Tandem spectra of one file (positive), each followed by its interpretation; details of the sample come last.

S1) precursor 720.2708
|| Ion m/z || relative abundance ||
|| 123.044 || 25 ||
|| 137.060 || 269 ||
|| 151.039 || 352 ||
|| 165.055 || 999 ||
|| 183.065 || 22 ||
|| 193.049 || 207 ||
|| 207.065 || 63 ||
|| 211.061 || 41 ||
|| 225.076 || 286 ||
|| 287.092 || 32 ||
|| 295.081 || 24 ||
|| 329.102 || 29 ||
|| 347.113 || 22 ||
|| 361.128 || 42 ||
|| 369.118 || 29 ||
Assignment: [M+NH4]+ of C31H42O18. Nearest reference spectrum Neonuezhenide, CC=C1C(OC2OC(CO)C(O)C(O)C2O)OC=C(C(=O)OC)C1CC(=O)OCC1OC(OCCc2ccc(O)c(O)c2)C(O)C(O)C1O; the fit is partial, so an isomer is as likely. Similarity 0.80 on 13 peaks. Eluted at 4.3 min.
Annotated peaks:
  123.044 C7H7O2+
  151.039 C8H7O3+
  165.055 C9H9O3+
  193.049 C10H9O4+
  207.065 C11H11O4+
  211.061 C10H11O5+
  225.076 C11H13O5+
  369.118 C17H21O9+

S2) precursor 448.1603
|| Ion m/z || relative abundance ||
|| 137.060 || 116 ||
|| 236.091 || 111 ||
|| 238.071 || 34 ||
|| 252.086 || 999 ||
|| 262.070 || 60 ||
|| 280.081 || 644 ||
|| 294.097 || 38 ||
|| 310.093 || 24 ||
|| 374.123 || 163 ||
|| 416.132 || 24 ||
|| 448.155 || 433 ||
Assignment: The ion is C22H26NO9+. Eluted at 4.3 min.
Annotated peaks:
  236.091 C12H14NO4+
  252.086 C12H14NO5+ loss of C10H12O4
  262.070 C13H12NO5+ loss of C9H14O4
  280.081 C13H14NO6+ loss of C9H12O3
  374.123 C19H20NO7+ loss of C3H6O2
  448.155 precursor

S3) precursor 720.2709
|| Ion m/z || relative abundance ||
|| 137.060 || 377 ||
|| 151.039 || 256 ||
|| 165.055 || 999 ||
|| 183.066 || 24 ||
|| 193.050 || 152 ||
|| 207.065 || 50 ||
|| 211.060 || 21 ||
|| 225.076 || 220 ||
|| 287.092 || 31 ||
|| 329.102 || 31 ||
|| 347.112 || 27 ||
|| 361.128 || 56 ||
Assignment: [M+NH4]+ of C31H42O18: Neonuezhenide, CC=C1C(OC2OC(CO)C(O)C(O)C2O)OC=C(C(=O)OC)C1CC(=O)OCC1OC(OCCc2ccc(O)c(O)c2)C(O)C(O)C1O, or an isomer much like it. Likely class: Prenol lipids. Eluted at 4.3 min.
Candidates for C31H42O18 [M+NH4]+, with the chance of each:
  CC=C1C(OC2OC(CO)C(O)C(O)C2O)OC=C(C(=O)OC)C1CC(=O)OCCc1ccc(O)c(OC2OC(CO)C(O)C(O)C2O)c1 (0.15)
  CC=C1C(OC2OC(CO)C(O)C(O)C2O)OC=C(C(=O)OC)C1CC(=O)OCCc1ccc(OC2OC(CO)C(O)C(O)C2O)c(O)c1 (0.08)
  Neonuezhenide, CC=C1C(OC2OC(CO)C(O)C(O)C2O)OC=C(C(=O)OC)C1CC(=O)OCC1OC(OCCc2ccc(O)c(O)c2)C(O)C(O)C1O (0.04)
  none of these (0.73)
Annotated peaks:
  151.039 C8H7O3+
  165.055 C9H9O3+
  193.050 C10H9O4+
  207.065 C11H11O4+
  225.076 C11H13O5+
  361.128 C19H21O7+

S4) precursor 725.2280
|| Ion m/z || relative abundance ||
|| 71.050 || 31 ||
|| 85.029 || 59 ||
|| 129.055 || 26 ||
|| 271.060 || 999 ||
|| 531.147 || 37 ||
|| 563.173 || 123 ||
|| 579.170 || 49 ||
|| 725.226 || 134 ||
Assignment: [M+H]+, C33H40O18, CC1OC(OCC2OC(Oc3cc(O)c4c(=O)cc(-c5ccc(O)cc5)oc4c3)C(OC3OC(C)C(O)C(O)C3O)C(O)C2O)C(O)C(O)C1O, Ligustroflavone [level 2] A positional isomer or stereoisomer could give the same spectrum. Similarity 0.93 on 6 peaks. Eluted at 4.3 min.
Annotated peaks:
  71.050 C4H7O+
  85.029 C4H5O2+
  129.055 C6H9O3+
  271.060 C15H11O5+
  579.170 C27H31O14+ loss of C6H10O4
  725.226 precursor

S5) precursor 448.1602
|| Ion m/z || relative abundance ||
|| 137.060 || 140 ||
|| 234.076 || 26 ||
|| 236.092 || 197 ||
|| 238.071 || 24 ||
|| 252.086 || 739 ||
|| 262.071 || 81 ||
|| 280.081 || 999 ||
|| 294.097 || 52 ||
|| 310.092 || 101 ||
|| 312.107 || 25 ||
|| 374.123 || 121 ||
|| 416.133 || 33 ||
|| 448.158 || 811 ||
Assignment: The ion is C22H26NO9+. Eluted at 4.3 min.
Annotated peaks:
  236.092 C12H14NO4+
  252.086 C12H14NO5+ loss of C10H12O4
  262.071 C13H12NO5+ loss of C9H14O4
  280.081 C13H14NO6+ loss of C9H12O3
  294.097 C14H16NO6+ loss of C8H10O3
  310.092 C14H16NO7+ loss of C8H10O2
  374.123 C19H20NO7+ loss of C3H6O2
  448.158 precursor

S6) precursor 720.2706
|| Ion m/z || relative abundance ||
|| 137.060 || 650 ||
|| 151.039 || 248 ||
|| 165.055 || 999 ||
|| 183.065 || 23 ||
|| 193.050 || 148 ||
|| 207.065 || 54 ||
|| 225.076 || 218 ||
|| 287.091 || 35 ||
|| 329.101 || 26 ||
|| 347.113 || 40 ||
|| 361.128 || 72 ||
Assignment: [M+NH4]+ of C31H42O18: Neonuezhenide, CC=C1C(OC2OC(CO)C(O)C(O)C2O)OC=C(C(=O)OC)C1CC(=O)OCC1OC(OCCc2ccc(O)c(O)c2)C(O)C(O)C1O, or an isomer much like it. Eluted at 4.3 min.
Candidates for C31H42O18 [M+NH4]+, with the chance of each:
  CC=C1C(OC2OC(CO)C(O)C(O)C2O)OC=C(C(=O)OC)C1CC(=O)OCCc1ccc(O)c(OC2OC(CO)C(O)C(O)C2O)c1 (0.15)
  CC=C1C(OC2OC(CO)C(O)C(O)C2O)OC=C(C(=O)OC)C1CC(=O)OCCc1ccc(OC2OC(CO)C(O)C(O)C2O)c(O)c1 (0.08)
  Neonuezhenide, CC=C1C(OC2OC(CO)C(O)C(O)C2O)OC=C(C(=O)OC)C1CC(=O)OCC1OC(OCCc2ccc(O)c(O)c2)C(O)C(O)C1O (0.04)
  none of these (0.73)
Annotated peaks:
  151.039 C8H7O3+
  165.055 C9H9O3+
  193.050 C10H9O4+
  207.065 C11H11O4+
  225.076 C11H13O5+
  361.128 C19H21O7+

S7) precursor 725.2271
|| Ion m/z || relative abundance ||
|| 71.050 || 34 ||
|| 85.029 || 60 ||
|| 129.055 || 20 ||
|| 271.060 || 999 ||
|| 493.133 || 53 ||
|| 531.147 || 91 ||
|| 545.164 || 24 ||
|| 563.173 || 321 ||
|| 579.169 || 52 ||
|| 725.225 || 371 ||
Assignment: [M+H]+ of C33H40O18: Ligustroflavone, CC1OC(OCC2OC(Oc3cc(O)c4c(=O)cc(-c5ccc(O)cc5)oc4c3)C(OC3OC(C)C(O)C(O)C3O)C(O)C2O)C(O)C(O)C1O, or an isomer much like it. Eluted at 4.3 min.
Candidates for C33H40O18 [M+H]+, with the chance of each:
  Ligustroflavone, CC1OC(OCC2OC(Oc3cc(O)c4c(=O)cc(-c5ccc(O)cc5)oc4c3)C(OC3OC(C)C(O)C(O)C3O)C(O)C2O)C(O)C(O)C1O (0.24)
  none of these (0.76)
Annotated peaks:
  85.029 C4H5O2+
  271.060 C15H11O5+
  493.133 C23H25O12+
  579.169 C27H31O14+ loss of C6H10O4
  725.225 precursor

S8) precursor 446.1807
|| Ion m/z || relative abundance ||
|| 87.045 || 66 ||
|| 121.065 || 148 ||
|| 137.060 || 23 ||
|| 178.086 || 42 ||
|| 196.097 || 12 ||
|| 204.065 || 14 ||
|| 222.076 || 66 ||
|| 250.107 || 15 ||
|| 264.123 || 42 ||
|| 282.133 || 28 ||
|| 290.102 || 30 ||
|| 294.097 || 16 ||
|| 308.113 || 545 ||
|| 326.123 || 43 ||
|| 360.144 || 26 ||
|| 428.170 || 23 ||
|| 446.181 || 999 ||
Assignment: The ion is C23H28NO8+. Eluted at 4.3 min.
Annotated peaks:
  87.045 C4H7O2+
  121.065 C8H9O+
  178.086 C10H12NO2+
  222.076 C11H12NO4+
  264.123 C14H18NO4+ loss of C9H10O4
  282.133 C14H20NO5+ loss of C9H8O3
  290.102 C15H16NO5+ loss of C8H12O3
  308.113 C15H18NO6+ loss of C8H10O2
  326.123 C15H20NO7+ loss of C8H8O
  360.144 C19H22NO6+ loss of C4H6O2
  428.170 C23H26NO7+ loss of H2O
  446.181 precursor

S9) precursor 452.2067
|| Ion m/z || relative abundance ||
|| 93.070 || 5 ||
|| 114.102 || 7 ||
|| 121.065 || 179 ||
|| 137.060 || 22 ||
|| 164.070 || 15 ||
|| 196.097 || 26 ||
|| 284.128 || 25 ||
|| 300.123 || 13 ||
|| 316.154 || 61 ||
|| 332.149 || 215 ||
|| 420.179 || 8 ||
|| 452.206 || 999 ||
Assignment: C26H30NO6+; most likely C26H29NO6 as [M+H]+. No structure assigned. Eluted at 4.3 min.
Annotated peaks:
  121.065 C8H9O+
  164.070 C9H10NO2+
  196.097 C10H14NO3+
  284.128 C17H18NO3+ loss of C9H12O3
  300.123 C17H18NO4+ loss of C9H12O2
  316.154 C18H22NO4+ loss of C8H8O2
  332.149 C18H22NO5+ loss of C8H8O
  452.206 precursor

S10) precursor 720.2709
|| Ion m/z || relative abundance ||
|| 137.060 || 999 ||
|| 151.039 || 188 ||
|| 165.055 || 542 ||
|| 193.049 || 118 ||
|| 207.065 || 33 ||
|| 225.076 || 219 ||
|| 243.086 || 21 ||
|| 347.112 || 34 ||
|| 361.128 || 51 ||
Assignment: [M+NH4]+ of C31H42O18: Neonuezhenide, CC=C1C(OC2OC(CO)C(O)C(O)C2O)OC=C(C(=O)OC)C1CC(=O)OCC1OC(OCCc2ccc(O)c(O)c2)C(O)C(O)C1O, or an isomer much like it. Eluted at 4.4 min.
Candidates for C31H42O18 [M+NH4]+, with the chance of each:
  CC=C1C(OC2OC(CO)C(O)C(O)C2O)OC=C(C(=O)OC)C1CC(=O)OCCc1ccc(O)c(OC2OC(CO)C(O)C(O)C2O)c1 (0.15)
  CC=C1C(OC2OC(CO)C(O)C(O)C2O)OC=C(C(=O)OC)C1CC(=O)OCCc1ccc(OC2OC(CO)C(O)C(O)C2O)c(O)c1 (0.08)
  Neonuezhenide, CC=C1C(OC2OC(CO)C(O)C(O)C2O)OC=C(C(=O)OC)C1CC(=O)OCC1OC(OCCc2ccc(O)c(O)c2)C(O)C(O)C1O (0.04)
  none of these (0.73)
Annotated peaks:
  151.039 C8H7O3+
  165.055 C9H9O3+
  193.049 C10H9O4+
  225.076 C11H13O5+
  361.128 C19H21O7+

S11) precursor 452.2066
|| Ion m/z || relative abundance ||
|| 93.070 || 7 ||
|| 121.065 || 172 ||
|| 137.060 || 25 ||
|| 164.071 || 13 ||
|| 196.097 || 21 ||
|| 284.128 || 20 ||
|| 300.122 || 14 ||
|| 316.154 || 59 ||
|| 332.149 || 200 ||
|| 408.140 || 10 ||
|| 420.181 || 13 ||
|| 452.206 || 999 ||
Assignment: C26H30NO6+; most likely C26H29NO6 as [M+H]+. No structure assigned. Eluted at 4.4 min.
Annotated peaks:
  121.065 C8H9O+
  164.071 C9H10NO2+
  196.097 C10H14NO3+
  284.128 C17H18NO3+ loss of C9H12O3
  300.122 C17H18NO4+ loss of C9H12O2
  316.154 C18H22NO4+ loss of C8H8O2
  332.149 C18H22NO5+ loss of C8H8O
  420.181 C25H26NO5+ loss of CH4O
  452.206 precursor

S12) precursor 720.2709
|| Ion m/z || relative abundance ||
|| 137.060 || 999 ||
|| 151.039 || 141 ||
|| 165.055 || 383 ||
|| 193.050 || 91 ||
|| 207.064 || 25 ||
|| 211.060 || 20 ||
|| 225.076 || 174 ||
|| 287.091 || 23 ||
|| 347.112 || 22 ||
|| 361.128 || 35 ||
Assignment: [M+NH4]+ of C31H42O18: Neonuezhenide, CC=C1C(OC2OC(CO)C(O)C(O)C2O)OC=C(C(=O)OC)C1CC(=O)OCC1OC(OCCc2ccc(O)c(O)c2)C(O)C(O)C1O, or an isomer much like it. Likely class: Prenol lipids. Eluted at 4.4 min.
Candidates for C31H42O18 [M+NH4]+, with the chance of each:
  CC=C1C(OC2OC(CO)C(O)C(O)C2O)OC=C(C(=O)OC)C1CC(=O)OCCc1ccc(O)c(OC2OC(CO)C(O)C(O)C2O)c1 (0.15)
  CC=C1C(OC2OC(CO)C(O)C(O)C2O)OC=C(C(=O)OC)C1CC(=O)OCCc1ccc(OC2OC(CO)C(O)C(O)C2O)c(O)c1 (0.08)
  Neonuezhenide, CC=C1C(OC2OC(CO)C(O)C(O)C2O)OC=C(C(=O)OC)C1CC(=O)OCC1OC(OCCc2ccc(O)c(O)c2)C(O)C(O)C1O (0.04)
  none of these (0.73)
Annotated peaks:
  151.039 C8H7O3+
  165.055 C9H9O3+
  193.050 C10H9O4+
  225.076 C11H13O5+

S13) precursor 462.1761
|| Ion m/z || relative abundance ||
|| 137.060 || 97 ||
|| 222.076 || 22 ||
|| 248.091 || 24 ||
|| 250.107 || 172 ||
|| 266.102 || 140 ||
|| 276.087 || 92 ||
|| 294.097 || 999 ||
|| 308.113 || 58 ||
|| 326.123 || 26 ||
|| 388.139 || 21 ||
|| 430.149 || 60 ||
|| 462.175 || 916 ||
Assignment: Tentative composition C23H28NO9+. Another ion of the same compound would help confirm this. Eluted at 4.4 min.
Annotated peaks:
  250.107 C13H16NO4+
  266.102 C13H16NO5+ loss of C10H12O4
  276.087 C14H14NO5+ loss of C9H14O4
  294.097 C14H16NO6+ loss of C9H12O3
  308.113 C15H18NO6+ loss of C8H10O3
  430.149 C22H24NO8+ loss of CH4O
  462.175 precursor

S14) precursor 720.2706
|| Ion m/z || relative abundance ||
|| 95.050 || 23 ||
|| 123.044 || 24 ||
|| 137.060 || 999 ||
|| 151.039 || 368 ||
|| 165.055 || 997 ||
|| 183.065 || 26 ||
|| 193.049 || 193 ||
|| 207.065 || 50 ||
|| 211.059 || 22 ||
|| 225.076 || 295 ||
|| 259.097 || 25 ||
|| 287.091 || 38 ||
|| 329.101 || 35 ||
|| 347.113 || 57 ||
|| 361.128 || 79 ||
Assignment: [M+NH4]+ of C31H42O18: Neonuezhenide, CC=C1C(OC2OC(CO)C(O)C(O)C2O)OC=C(C(=O)OC)C1CC(=O)OCC1OC(OCCc2ccc(O)c(O)c2)C(O)C(O)C1O, or an isomer much like it. Eluted at 4.4 min.
Candidates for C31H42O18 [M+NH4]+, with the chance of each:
  CC=C1C(OC2OC(CO)C(O)C(O)C2O)OC=C(C(=O)OC)C1CC(=O)OCCc1ccc(O)c(OC2OC(CO)C(O)C(O)C2O)c1 (0.15)
  CC=C1C(OC2OC(CO)C(O)C(O)C2O)OC=C(C(=O)OC)C1CC(=O)OCCc1ccc(OC2OC(CO)C(O)C(O)C2O)c(O)c1 (0.08)
  Neonuezhenide, CC=C1C(OC2OC(CO)C(O)C(O)C2O)OC=C(C(=O)OC)C1CC(=O)OCC1OC(OCCc2ccc(O)c(O)c2)C(O)C(O)C1O (0.04)
  none of these (0.73)
Annotated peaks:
  151.039 C8H7O3+
  165.055 C9H9O3+
  193.049 C10H9O4+
  207.065 C11H11O4+
  225.076 C11H13O5+
  347.113 C18H19O7+
  361.128 C19H21O7+

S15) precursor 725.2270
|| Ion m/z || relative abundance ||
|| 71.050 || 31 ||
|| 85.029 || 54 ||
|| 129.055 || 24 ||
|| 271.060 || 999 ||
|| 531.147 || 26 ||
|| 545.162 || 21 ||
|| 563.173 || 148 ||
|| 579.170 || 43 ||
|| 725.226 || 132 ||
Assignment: Putatively Ligustroflavone (C33H40O18, [M+H]+): CC1OC(OCC2OC(Oc3cc(O)c4c(=O)cc(-c5ccc(O)cc5)oc4c3)C(OC3OC(C)C(O)C(O)C3O)C(O)C2O)C(O)C(O)C1O A positional isomer or stereoisomer could give the same spectrum. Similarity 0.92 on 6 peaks. Eluted at 4.4 min.
Annotated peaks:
  71.050 C4H7O+
  85.029 C4H5O2+
  129.055 C6H9O3+
  271.060 C15H11O5+
  579.170 C27H31O14+ loss of C6H10O4
  725.226 precursor

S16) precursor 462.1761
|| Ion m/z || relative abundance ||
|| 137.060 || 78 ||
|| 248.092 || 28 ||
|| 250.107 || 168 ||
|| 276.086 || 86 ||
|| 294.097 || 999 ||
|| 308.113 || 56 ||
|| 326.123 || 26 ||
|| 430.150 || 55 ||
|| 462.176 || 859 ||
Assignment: Tentative composition C23H28NO9+. Another ion of the same compound would help confirm this. Eluted at 4.4 min.
Annotated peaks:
  250.107 C13H16NO4+
  276.086 C14H14NO5+ loss of C9H14O4
  294.097 C14H16NO6+ loss of C9H12O3
  308.113 C15H18NO6+ loss of C8H10O3
  430.150 C22H24NO8+ loss of CH4O
  462.176 precursor

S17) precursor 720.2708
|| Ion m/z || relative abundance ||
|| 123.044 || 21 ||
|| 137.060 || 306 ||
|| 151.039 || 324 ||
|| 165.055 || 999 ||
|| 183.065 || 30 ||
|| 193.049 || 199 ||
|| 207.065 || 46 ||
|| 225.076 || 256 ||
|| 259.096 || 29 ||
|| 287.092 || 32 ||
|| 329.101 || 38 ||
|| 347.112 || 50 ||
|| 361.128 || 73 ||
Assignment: [M+NH4]+ of C31H42O18: Neonuezhenide, CC=C1C(OC2OC(CO)C(O)C(O)C2O)OC=C(C(=O)OC)C1CC(=O)OCC1OC(OCCc2ccc(O)c(O)c2)C(O)C(O)C1O, or an isomer much like it. Likely class: Prenol lipids. Eluted at 4.4 min.
Candidates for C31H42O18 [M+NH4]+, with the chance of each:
  CC=C1C(OC2OC(CO)C(O)C(O)C2O)OC=C(C(=O)OC)C1CC(=O)OCCc1ccc(O)c(OC2OC(CO)C(O)C(O)C2O)c1 (0.15)
  CC=C1C(OC2OC(CO)C(O)C(O)C2O)OC=C(C(=O)OC)C1CC(=O)OCCc1ccc(OC2OC(CO)C(O)C(O)C2O)c(O)c1 (0.08)
  Neonuezhenide, CC=C1C(OC2OC(CO)C(O)C(O)C2O)OC=C(C(=O)OC)C1CC(=O)OCC1OC(OCCc2ccc(O)c(O)c2)C(O)C(O)C1O (0.04)
  none of these (0.73)
Annotated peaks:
  151.039 C8H7O3+
  165.055 C9H9O3+
  193.049 C10H9O4+
  207.065 C11H11O4+
  225.076 C11H13O5+
  347.112 C18H19O7+
  361.128 C19H21O7+

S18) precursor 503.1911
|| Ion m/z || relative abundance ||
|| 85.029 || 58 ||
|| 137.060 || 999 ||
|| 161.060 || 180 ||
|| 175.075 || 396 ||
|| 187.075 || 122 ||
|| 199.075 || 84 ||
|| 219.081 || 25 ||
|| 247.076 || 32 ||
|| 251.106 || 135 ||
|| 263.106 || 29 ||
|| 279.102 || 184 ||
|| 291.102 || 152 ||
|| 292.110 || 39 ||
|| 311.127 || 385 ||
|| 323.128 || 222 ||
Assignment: The ion is C26H31O10+. Eluted at 4.4 min.
Annotated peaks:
  85.029 C4H5O2+
  161.060 C10H9O2+
  175.075 C11H11O2+
  187.075 C12H11O2+
  199.075 C13H11O2+
  251.106 C17H15O2+
  279.102 C18H15O3+
  291.102 C19H15O3+
  311.127 C19H19O4+ loss of C7H12O6
  323.128 C20H19O4+ loss of C6H12O6

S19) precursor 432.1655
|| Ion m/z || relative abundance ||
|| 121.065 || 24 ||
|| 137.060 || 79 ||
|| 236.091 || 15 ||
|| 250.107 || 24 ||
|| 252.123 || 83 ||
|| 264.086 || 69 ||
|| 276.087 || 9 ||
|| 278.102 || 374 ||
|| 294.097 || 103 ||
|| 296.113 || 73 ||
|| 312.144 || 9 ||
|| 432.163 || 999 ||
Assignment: Tentative composition C22H26NO8+. Eluted at 4.4 min.
Annotated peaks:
  121.065 C8H9O+
  250.107 C13H16NO4+ loss of C9H10O4
  252.123 C13H18NO4+ loss of C9H8O4
  264.086 C13H14NO5+ loss of C9H12O3
  278.102 C14H16NO5+ loss of C8H10O3
  294.097 C14H16NO6+ loss of C8H10O2
  296.113 C14H18NO6+ loss of C8H8O2
  432.163 precursor

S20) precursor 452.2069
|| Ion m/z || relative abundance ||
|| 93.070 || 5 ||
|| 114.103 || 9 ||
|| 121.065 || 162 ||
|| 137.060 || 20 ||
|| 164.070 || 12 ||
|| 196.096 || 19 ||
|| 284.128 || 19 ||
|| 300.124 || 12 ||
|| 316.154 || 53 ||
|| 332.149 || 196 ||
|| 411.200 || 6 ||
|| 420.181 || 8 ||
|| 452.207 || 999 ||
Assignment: C26H30NO6+; most likely C26H29NO6 as [M+H]+. No structure assigned. Eluted at 4.4 min.
Annotated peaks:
  121.065 C8H9O+
  164.070 C9H10NO2+
  196.096 C10H14NO3+
  284.128 C17H18NO3+ loss of C9H12O3
  300.124 C17H18NO4+ loss of C9H12O2
  316.154 C18H22NO4+ loss of C8H8O2
  332.149 C18H22NO5+ loss of C8H8O
  420.181 C25H26NO5+ loss of CH4O
  452.207 precursor

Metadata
Source: Olea europaea
Instrument: Orbitrap Fusion
Sample: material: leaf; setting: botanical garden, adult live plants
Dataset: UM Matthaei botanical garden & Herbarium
